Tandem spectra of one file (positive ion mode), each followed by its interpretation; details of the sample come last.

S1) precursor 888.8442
strong (>30%): 591.570 [C39H75O3+] 888.833 [C57H110NO5+ (precursor)]
medium (5-30%): 565.558 [C37H73O3+] 587.542 [C39H71O3+] 589.556 [C39H73O3+] 593.585 [C39H77O3+] 601.523 615.570 [C41H75O3+] 617.587 [C41H77O3+] 871.813 [C57H107O5+ loss of NH3]
weak (<5%): 561.525 [C37H69O3+] 573.488 575.508 603.541
Call: Tentative composition C57H110NO5+. Observed at 11.1 min.

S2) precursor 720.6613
strong (>30%): 369.352 [C27H45+] 397.382 [C29H49+] 720.667 [C49H86NO2+ (precursor)]
medium (5-30%): 579.530
weak (<5%): 161.131 229.198 261.255 287.280 351.228 579.556 685.714 703.748
Call: Ion C49H86NO2+, likely [M+NH4]+ of C49H82O2; structure open. Likely class: Steroids and steroid derivatives. Confidence 0.95. Observed at 11.1 min.
Chance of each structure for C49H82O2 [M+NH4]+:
- 0.43 CCC=CCC=CCC=CCCCCCCCCCC(=O)OC1CCC2(C)C(=CCC3C2CCC2(C)C(C(C)CCC(CC)C(C)C)CCC32)C1
- 0.57 something else

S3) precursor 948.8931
strong (>30%): 948.894 [C60H118NO6+ (precursor)]
medium (5-30%): 577.520 [C37H69O4+] 649.615 [C42H81O4+] 675.629 [C44H83O4+]
weak (<5%): 549.489 [C35H65O4+] 563.504 [C36H67O4+] 591.537 [C38H71O4+] 605.552 [C39H73O4+] 619.567 [C40H75O4+] 621.583 [C40H77O4+] 633.587 647.593 [C42H79O4+] 663.633 677.645 [C44H85O4+]
Call: triacylglycerol; TG 57:1; C60H114O6; [M+NH4]+. Observed at 11.5 min.

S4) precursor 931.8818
strong (>30%): 604.535 631.562 [C41H75O4+] 632.573 [C41H76O4+•]
medium (5-30%): 59.063 603.524 [C38H69NO4+•] 629.543 634.588 871.848 [C58H111O4+ loss of CH4N2O] 895.815 896.781 914.814 928.797
weak (<5%): 871.756
Call: Composition C59H115N2O5+; not identified further. This ion alone may not settle the call. Confidence 0.95. Observed at 11.3 min.

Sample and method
Source: Mus musculus
Study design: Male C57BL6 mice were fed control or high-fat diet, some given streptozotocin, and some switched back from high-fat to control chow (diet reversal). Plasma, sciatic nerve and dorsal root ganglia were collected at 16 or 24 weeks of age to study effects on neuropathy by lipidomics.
This injection: strain: C57BL/6; time: 24 weeks of age; treatment: control diet; material: plasma
Dataset: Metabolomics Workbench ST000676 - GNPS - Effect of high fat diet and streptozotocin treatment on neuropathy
